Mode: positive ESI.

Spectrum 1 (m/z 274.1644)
61.040 / 11;
71.049 / 12 C4H7O+;
87.044 / 20 C4H7O2+;
95.049 / 19 C6H7O+;
95.085 / 18 C7H11+;
97.065 / 21 C6H9O+;
99.044 / 19 C5H7O2+;
107.085 / 11 C8H11+;
109.065 / 14 C7H9O+;
112.076 / 14;
114.055 / 65;
121.065 / 7 C8H9O+;
123.080 / 16 C8H11O+;
125.096 / 13 C8H13O+;
135.080 / 14 C9H11O+;
142.050 / 63;
147.117 / 13 C11H15+;
151.075 / 11;
153.091 / 14 C9H13O2+;
158.996 / 14;
160.060 / 100 C6H10NO4+;
173.036 / 14;
177.007 / 11;
179.107 / 12 C11H15O2+ loss of C2H9NO3;
195.102 / 12 C11H15O3+ loss of C2H9NO2;
196.134 / 14 C11H18NO2+ loss of C2H6O3;
202.057 / 21;
210.950 / 22;
211.062 / 33;
221.117 / 14 C13H17O3+ loss of 2 H2O + NH3;
222.082 / 10;
228.961 / 14;
233.076 / 16;
239.127 / 22 C13H19O4+ loss of H2O + NH3;
257.097 / 11;
274.166 / 44 C13H24NO5+ precursor
Ion formula C13H24NO5+; adduct and structure open. (p = 0.94). Elutes at 2.6 min.

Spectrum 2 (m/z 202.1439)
55.055 / 9 C4H7+;
62.060 / 6 C2H8NO+;
69.070 / 7 C5H9+;
71.049 / 6 C4H7O+;
81.070 / 11 C6H9+;
83.085 / 6 C6H11+;
84.960 / 6;
95.085 / 35 C7H11+;
96.089 / 6;
97.065 / 9 C6H9O+;
97.101 / 16 C7H13+;
99.044 / 8 C5H7O2+;
102.091 / 6 C5H12NO+;
107.085 / 8 C8H11+ loss of C2H9NO3;
111.080 / 6 C7H11O+ loss of C3H9NO2;
116.974 / 6;
123.080 / 17 C8H11O+ loss of C2H9NO2;
125.060 / 6 C7H9O2+ loss of C3H11NO;
125.096 / 6 C8H13O+ loss of C2H7NO2;
132.969 / 18;
134.984 / 7;
137.987 / 16;
138.986 / 11;
139.075 / 11 C8H11O2+ loss of C2H9NO;
140.107 / 67 C8H14NO+ loss of C2H6O2;
141.110 / 20;
150.979 / 12;
156.138 / 100 C9H18NO+ loss of CH2O2;
158.117 / 22 C8H16NO2+ loss of C2H4O;
159.120 / 6;
160.964 / 12;
161.002 / 9;
162.007 / 8;
167.070 / 6;
178.975 / 18;
202.144 / 12 C10H20NO3+ precursor
Ion formula C10H20NO3+; adduct and structure open. (p = 0.99). Elutes at 1.5 min.

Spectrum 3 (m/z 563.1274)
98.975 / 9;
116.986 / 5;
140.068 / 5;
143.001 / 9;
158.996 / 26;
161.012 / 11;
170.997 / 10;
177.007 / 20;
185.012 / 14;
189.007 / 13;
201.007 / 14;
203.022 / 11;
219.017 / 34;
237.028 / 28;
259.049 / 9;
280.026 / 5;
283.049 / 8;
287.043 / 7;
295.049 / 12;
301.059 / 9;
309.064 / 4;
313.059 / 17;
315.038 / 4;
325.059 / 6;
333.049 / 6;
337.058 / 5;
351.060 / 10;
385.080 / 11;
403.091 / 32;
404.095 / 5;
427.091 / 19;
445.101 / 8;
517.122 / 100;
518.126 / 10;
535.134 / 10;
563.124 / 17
Not annotated. Elutes at 2.3 min.

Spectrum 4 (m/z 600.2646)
81.070 / 2;
84.081 / 3;
102.091 / 30;
103.095 / 2;
123.117 / 5 C9H15+;
128.107 / 2;
159.065 / 2;
159.080 / 2;
184.169 / 2;
187.075 / 3;
189.091 / 1;
202.107 / 3;
216.123 / 9 C10H18NO4+;
217.127 / 1;
219.101 / 2;
231.101 / 1;
233.117 / 1;
249.112 / 100 C14H17O4+;
250.115 / 8;
251.127 / 2;
267.122 / 3;
298.201 / 3;
385.269 / 3;
416.228 / 1
Ion formula C28H42NO13+; adduct and structure open. (p = 1.00). Elutes at 2.9 min.

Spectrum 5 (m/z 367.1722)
59.049 / 1 C3H7O+;
70.026 / 1;
70.029 / 1;
95.049 / 1 C6H7O+;
95.085 / 1 C7H11+;
99.044 / 1 C5H7O2+;
103.039 / 1 C4H7O3+;
109.064 / 1 C7H9O+;
113.059 / 1 C6H9O2+;
123.080 / 1 C8H11O+;
125.096 / 1 C8H13O+;
131.086 / 1 C10H11+;
149.096 / 1 C10H13O+;
167.070 / 1 C9H11O3+;
223.093 / 1 C10H16NaO4+;
251.086 / 1;
263.125 / 1 C13H20NaO4+;
267.128 / 1;
267.157 / 1 C13H24NaO4+;
291.120 / 1 C14H20NaO5+ loss of C3H8O2;
307.151 / 1 C15H24NaO5+ loss of C2H4O2;
309.130 / 2 C14H22NaO6+ loss of C3H6O;
309.167 / 8 C15H26NaO5+ loss of C2H2O2;
325.197 / 1;
337.162 / 1 C16H26NaO6+ loss of CH2O;
349.126 / 1;
349.162 / 5 C17H26NaO6+ loss of H2O;
349.199 / 2;
367.172 / 100 C17H28NaO7+ precursor
Likely formula C17H28O7 ([M+Na]+, ion C17H28NaO7+). (p = 0.91). Elutes at 2.7 min.

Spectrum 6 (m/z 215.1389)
55.054 / 3;
61.040 / 23;
67.054 / 5 C5H7+;
69.069 / 2;
71.013 / 5 C3H3O2+;
71.049 / 7 C4H7O+;
81.070 / 11 C6H9+;
83.085 / 3 C6H11+;
85.039 / 11 C3H5N2O+;
93.070 / 4 C7H9+;
95.049 / 3 C6H7O+;
95.085 / 23 C7H11+;
97.065 / 2;
99.044 / 7 C5H7O2+;
101.060 / 3 C5H9O2+;
109.065 / 5 C7H9O+;
109.101 / 9 C8H13+;
111.080 / 4 C7H11O+;
119.085 / 4 C9H11+ loss of CH8N2O3;
123.081 / 3 C8H11O+ loss of C2H8N2O2;
126.128 / 3 C8H16N+ loss of C2H3NO3;
127.112 / 11 C8H15O+ loss of C2H4N2O2;
129.054 / 2;
133.101 / 6;
137.096 / 6 C9H13O+ loss of CH6N2O2;
139.075 / 3 C8H11O2+ loss of C2H8N2O;
151.076 / 3;
151.112 / 11;
151.937 / 7;
154.122 / 18 C9H16NO+ loss of CH3NO2;
155.106 / 66 C9H15O2+ loss of CH4N2O;
156.110 / 4;
179.107 / 12;
197.117 / 12;
198.000 / 3;
215.140 / 100 C10H19N2O3+ precursor
Likely formula C10H18N2O3 ([M+H]+, ion C10H19N2O3+). (p = 0.92). Elutes at 2.6 min.
Chance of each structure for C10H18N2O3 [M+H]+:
  Dethiobiotin, CC1NC(=O)NC1CCCCCC(=O)O, p=33%
  not listed, p=67%

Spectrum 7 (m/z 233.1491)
60.045 / 14 C2H6NO+;
61.040 / 21;
67.054 / 3 C5H7+;
72.044 / 41 C3H6NO+;
73.028 / 3 C3H5O2+;
74.060 / 3 C3H8NO+;
81.070 / 6 C6H9+;
83.085 / 7 C6H11+;
85.039 / 42 C3H5N2O+;
95.049 / 3 C6H7O+;
95.085 / 11 C7H11+;
98.024 / 9 C4H4NO2+;
101.060 / 3 C5H9O2+;
103.050 / 3 C3H7N2O2+;
105.070 / 3 C8H9+;
109.101 / 2 C8H13+;
113.096 / 6 C7H13O+;
115.050 / 10 C4H7N2O2+;
119.086 / 3 C9H11+;
123.080 / 3 C8H11O+;
137.060 / 2 C8H9O2+ loss of C2H12N2O2;
151.075 / 3 C9H11O2+ loss of CH10N2O2;
154.122 / 23 C9H16NO+ loss of CH5NO3;
155.106 / 8 C9H15O2+ loss of CH6N2O2;
157.086 / 7 C8H13O3+ loss of C2H8N2O;
168.946 / 3;
172.133 / 17 C9H18NO2+ loss of CH3NO2;
174.127 / 3;
179.107 / 9;
193.045 / 3;
193.131 / 8;
197.116 / 3;
199.096 / 6;
215.069 / 3;
215.107 / 5;
233.150 / 100 C10H21N2O4+ precursor
Ion formula C10H21N2O4+; adduct and structure open. (p = 0.99). Elutes at 1.4 min.

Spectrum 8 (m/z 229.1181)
61.040 / 11;
70.065 / 17 C4H8N+;
72.081 / 23 C4H10N+;
81.070 / 11 C6H9+;
84.044 / 17 C4H6NO+;
85.065 / 7 C5H9O+;
86.096 / 20 C5H12N+;
90.091 / 6 C4H12NO+;
95.049 / 6 C6H7O+;
95.085 / 15 C7H11+;
97.065 / 6 C6H9O+;
99.044 / 9 C5H7O2+;
105.070 / 7 C8H9+;
107.086 / 7 C8H11+;
109.065 / 9 C7H9O+;
109.101 / 10 C8H13+;
116.070 / 37 C5H10NO2+;
118.086 / 21 C5H12NO2+;
123.080 / 21 C8H11O+;
125.060 / 19 C7H9O2+;
130.123 / 9 C7H16NO+ loss of C3HNO3;
133.065 / 7 C9H9O+ loss of CH8N2O3;
150.091 / 11 C9H12NO+ loss of CH5NO3;
151.075 / 62 C9H11O2+ loss of CH6N2O2;
165.091 / 12;
167.070 / 89 C9H11O3+ loss of CH6N2O;
168.074 / 6;
168.102 / 13 C9H14NO2+ loss of CH3NO2;
169.086 / 100 C9H13O3+ loss of CH4N2O;
183.113 / 31 C9H15N2O2+ loss of CH2O2;
186.112 / 6 C9H16NO3+ loss of HNCO;
189.034 / 6;
193.085 / 10;
193.122 / 7;
211.096 / 8;
229.122 / 8
Ion formula probably C10H17N2O4+. (p = 0.84). Elutes at 0.7 min.

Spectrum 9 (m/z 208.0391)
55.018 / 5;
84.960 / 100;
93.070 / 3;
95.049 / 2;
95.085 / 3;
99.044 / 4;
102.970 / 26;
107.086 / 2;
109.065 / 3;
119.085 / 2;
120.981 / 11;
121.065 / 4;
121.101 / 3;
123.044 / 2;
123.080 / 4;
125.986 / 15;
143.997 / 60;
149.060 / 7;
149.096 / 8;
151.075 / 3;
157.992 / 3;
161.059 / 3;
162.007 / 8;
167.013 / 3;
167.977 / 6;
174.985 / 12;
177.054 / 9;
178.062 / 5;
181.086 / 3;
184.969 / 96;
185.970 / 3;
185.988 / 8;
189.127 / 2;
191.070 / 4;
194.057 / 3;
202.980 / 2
Unknown. Elutes at 1.6 min.

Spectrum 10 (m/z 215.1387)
61.040 / 20;
67.054 / 5 C5H7+;
70.029 / 3;
71.013 / 4 C3H3O2+;
71.049 / 6 C4H7O+;
81.070 / 6 C6H9+;
85.040 / 12 C3H5N2O+;
86.060 / 9 C4H8NO+;
87.044 / 7 C4H7O2+;
93.070 / 4 C7H9+;
95.049 / 4 C6H7O+;
95.085 / 23 C7H11+;
98.060 / 3 C5H8NO+;
99.044 / 5 C5H7O2+;
109.065 / 3 C7H9O+;
109.101 / 9 C8H13+;
111.080 / 4 C7H11O+;
123.081 / 3;
127.112 / 4 C8H15O+ loss of C2H4N2O2;
130.123 / 4 C7H16NO+ loss of C3H3NO2;
133.101 / 4;
137.096 / 5 C9H13O+ loss of CH6N2O2;
151.075 / 5 C9H11O2+ loss of CH8N2O;
151.112 / 5;
151.937 / 13;
154.122 / 9 C9H16NO+ loss of CH3NO2;
155.106 / 71 C9H15O2+ loss of CH4N2O;
156.110 / 4;
168.074 / 5;
179.107 / 5;
181.085 / 3;
192.948 / 4;
197.116 / 4;
198.000 / 3;
198.149 / 29;
215.140 / 100 C10H19N2O3+ precursor
Likely formula C10H18N2O3 ([M+H]+, ion C10H19N2O3+). (p = 0.91). Elutes at 2.3 min.
Chance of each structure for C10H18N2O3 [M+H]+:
  Dethiobiotin, CC1NC(=O)NC1CCCCCC(=O)O, p=15%
  not listed, p=85%

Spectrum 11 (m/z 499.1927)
89.059 / 1;
95.049 / 1;
123.044 / 1 C7H7O2+;
137.060 / 14 C8H9O2+;
140.068 / 6;
165.090 / 1;
167.032 / 1;
167.070 / 2 C9H11O3+;
181.049 / 4 C9H9O4+;
183.080 / 1;
185.042 / 2 C6H10NaO5+;
219.018 / 1;
271.096 / 9 C16H15O4+;
272.100 / 1;
273.112 / 1 C16H17O4+;
336.134 / 1;
337.104 / 2 C18H18NaO5+;
337.141 / 1 C19H22NaO4+;
367.105 / 2;
480.250 / 2;
481.242 / 2;
499.193 / 100 C25H32NaO9+ precursor
Likely formula C25H32O9 ([M+Na]+, ion C25H32NaO9+). (p = 0.97). Elutes at 2.9 min.

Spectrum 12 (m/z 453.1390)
85.028 / 3;
97.029 / 2;
123.044 / 48 C7H7O2+;
139.039 / 100 C7H7O3+;
140.041 / 2;
140.068 / 3;
147.044 / 9 C9H7O2+;
149.059 / 2;
151.039 / 3;
155.070 / 2;
163.039 / 3;
165.054 / 18 C9H9O3+;
169.049 / 2;
273.075 / 2;
291.085 / 23 C15H15O6+;
301.141 / 3;
413.263 / 20;
435.692 / 2
Likely formula C21H24O11 ([M+H]+, ion C21H25O11+). (p = 0.97). Elutes at 0.7 min.
Chance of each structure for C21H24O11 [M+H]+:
  Catechin 7-O-glucopyranoside, OCC1OC(Oc2cc(O)c3c(c2)OC(c2ccc(O)c(O)c2)C(O)C3)C(O)C(O)C1O, p=50%
  Catechin-5-O-glucoside, OCC1OC(Oc2cc(O)cc3c2CC(O)C(c2ccc(O)c(O)c2)O3)C(O)C(O)C1O, p=17%
  Catechin 4'-O-glucopyranoside, OCC1OC(Oc2ccc(C3Oc4cc(O)cc(O)c4CC3O)cc2O)C(O)C(O)C1O, p=7%
  Catechin 3'-glucoside, OCC1OC(Oc2cc(C3Oc4cc(O)cc(O)c4CC3O)ccc2O)C(O)C(O)C1O, p=5%
  not listed, p=21%

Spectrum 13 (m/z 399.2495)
55.054 / 47 C4H7+;
57.070 / 100 C4H9+;
59.049 / 6 C3H7O+;
64.064 / 7;
71.086 / 9 C5H11+;
83.085 / 43 C6H11+;
98.984 / 20 H4O4P+;
101.060 / 7 C5H9O2+;
101.096 / 47 C6H13O+;
111.044 / 8 C6H7O2+;
140.068 / 34;
143.010 / 13 C2H8O5P+;
167.070 / 21 C9H11O3+;
199.073 / 93 C6H16O5P+;
299.161 / 40 C12H28O6P+;
329.836 / 6
Ion formula C18H40O7P+; adduct and structure open. Class: Organic phosphoric acids and derivatives. (p = 1.00). Elutes at 0.6 min.

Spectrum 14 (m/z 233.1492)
55.055 / 5 C4H7+;
60.045 / 15 C2H6NO+;
61.040 / 26;
72.044 / 52 C3H6NO+;
73.028 / 5 C3H5O2+;
74.060 / 6 C3H8NO+;
81.070 / 2 C6H9+;
83.085 / 9 C6H11+;
85.040 / 42 C3H5N2O+;
86.060 / 2 C4H8NO+;
95.049 / 3 C6H7O+;
95.085 / 11 C7H11+;
98.023 / 8 C4H4NO2+;
99.044 / 4 C5H7O2+;
103.050 / 2 C3H7N2O2+;
109.101 / 4 C8H13+;
111.080 / 4 C7H11O+;
115.050 / 17 C4H7N2O2+;
118.050 / 2 C4H8NO3+;
132.065 / 2 C5H10NO3+;
137.060 / 4 C8H9O2+ loss of C2H12N2O2;
137.096 / 4 C9H13O+ loss of CH8N2O3;
139.075 / 8 C8H11O2+ loss of C2H10N2O2;
154.122 / 29 C9H16NO+ loss of CH5NO3;
155.106 / 7 C9H15O2+ loss of CH6N2O2;
157.086 / 2 C8H13O3+ loss of C2H8N2O;
168.946 / 5;
172.133 / 19 C9H18NO2+ loss of CH3NO2;
189.048 / 4;
193.131 / 3;
197.130 / 3;
202.049 / 2;
215.069 / 2;
215.107 / 3;
215.141 / 5;
233.150 / 100 C10H21N2O4+ precursor
Likely formula C10H20N2O4 ([M+H]+, ion C10H21N2O4+). (p = 0.70). Elutes at 1.8 min.

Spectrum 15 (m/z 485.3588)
84.081 / 9 C5H10N+;
102.091 / 100 C5H12NO+;
103.094 / 2;
123.116 / 10 C9H15+;
123.167 / 2;
128.107 / 7 C7H14NO+;
140.068 / 2;
149.945 / 2;
183.097 / 2;
184.169 / 57 C11H22NO+;
185.172 / 2;
202.107 / 11 C9H16NO4+;
291.971 / 2;
302.195 / 17 C15H28NO5+;
385.270 / 15 C20H37N2O5+;
429.908 / 2;
485.358 / 100 C26H49N2O6+ precursor
Likely formula C26H48N2O6 ([M+H]+, ion C26H49N2O6+). (p = 0.98). Elutes at 0.8 min.
Chance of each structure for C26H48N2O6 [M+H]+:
  CC1(C)CC(OC(=O)CCC(=O)OC2CC(C)(C)N(CCO)C(C)(C)C2)CC(C)(C)N1CCO, p=49%
  CCON1C(C)(C)CC(OC(=O)CCC(=O)OC2CC(C)(C)N(OCC)C(C)(C)C2)CC1(C)C, p=5%
  not listed, p=46%

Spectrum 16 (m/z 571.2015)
81.033 / 1;
85.028 / 2;
140.047 / 1;
140.068 / 1;
155.070 / 2;
159.081 / 1;
161.059 / 1;
167.070 / 6 C9H11O3+;
173.059 / 2;
174.067 / 1;
175.075 / 2;
179.070 / 1;
181.049 / 79 C9H9O4+;
182.053 / 4;
189.091 / 8 C12H13O2+;
190.094 / 1;
193.086 / 2;
199.060 / 3;
201.091 / 3;
205.085 / 3;
207.101 / 2;
219.101 / 100 C13H15O3+;
220.105 / 19;
221.080 / 1;
223.097 / 1;
237.112 / 1;
239.090 / 3;
283.081 / 2;
301.107 / 1;
319.117 / 4;
325.091 / 2;
337.127 / 1;
343.102 / 3
Likely formula C26H34O14 ([M+H]+, ion C26H35O14+). (p = 0.96). Elutes at 3.0 min.

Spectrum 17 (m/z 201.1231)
55.054 / 3;
56.050 / 5 C3H6N+;
71.049 / 2;
81.070 / 6 C6H9+;
95.049 / 3;
95.085 / 34 C7H11+;
97.065 / 3;
97.101 / 17 C7H13+;
99.044 / 3;
99.080 / 2;
112.112 / 4;
113.964 / 2;
115.979 / 3;
122.096 / 4;
123.080 / 21 C8H11O+ loss of CH6N2O2;
128.951 / 2;
131.974 / 11;
132.969 / 3;
133.990 / 3;
137.096 / 3;
140.107 / 100 C8H14NO+ loss of CH3NO2;
141.091 / 2;
141.110 / 6;
146.961 / 3;
147.963 / 3;
149.985 / 7;
150.979 / 2;
155.974 / 2;
156.138 / 14;
158.117 / 34 C8H16NO2+ loss of HNCO;
159.969 / 8;
165.091 / 3;
166.086 / 2;
177.957 / 2;
177.980 / 9;
178.975 / 3
Ion formula C9H17N2O3+; adduct and structure open. (p = 1.00). Elutes at 1.7 min.

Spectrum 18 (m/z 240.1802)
69.070 / 11 C5H9+;
71.049 / 13 C4H7O+;
81.070 / 20 C6H9+;
89.060 / 100 C4H9O2+;
93.070 / 11 C7H9+;
95.049 / 26 C6H7O+;
95.085 / 21 C7H11+;
97.065 / 11 C6H9O+;
99.044 / 45 C5H7O2+;
107.085 / 16 C8H11+;
109.065 / 18 C7H9O+;
109.101 / 13 C8H13+;
111.080 / 15 C7H11O+;
121.101 / 14 C9H13+;
123.080 / 21 C8H11O+;
133.086 / 45;
135.080 / 14;
137.096 / 17 C9H13O+;
140.046 / 18;
145.101 / 11;
153.091 / 14;
155.070 / 15;
163.075 / 20;
165.091 / 16;
177.091 / 13;
181.050 / 22;
181.085 / 54;
195.102 / 12;
195.122 / 78 C8H19O5+ loss of C2H7N;
196.112 / 12;
199.997 / 22;
205.086 / 12;
205.122 / 12;
218.006 / 18;
223.096 / 14;
223.132 / 20
Likely formula C10H22O5 ([M+NH4]+, ion C10H26NO5+). (p = 0.97). Elutes at 2.0 min.

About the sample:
Source given for the study: built environment
Acquired on: Q Exactive
Study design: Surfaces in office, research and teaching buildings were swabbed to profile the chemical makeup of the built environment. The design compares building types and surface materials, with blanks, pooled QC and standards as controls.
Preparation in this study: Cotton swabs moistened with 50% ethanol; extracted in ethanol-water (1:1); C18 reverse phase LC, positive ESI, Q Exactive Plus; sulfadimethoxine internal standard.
Sample: method: C18 positive ESI Q Exactive Plus; material: metal surface swab; extract: 50% ethanol; setting: research building; surface location: building_door_handle
Data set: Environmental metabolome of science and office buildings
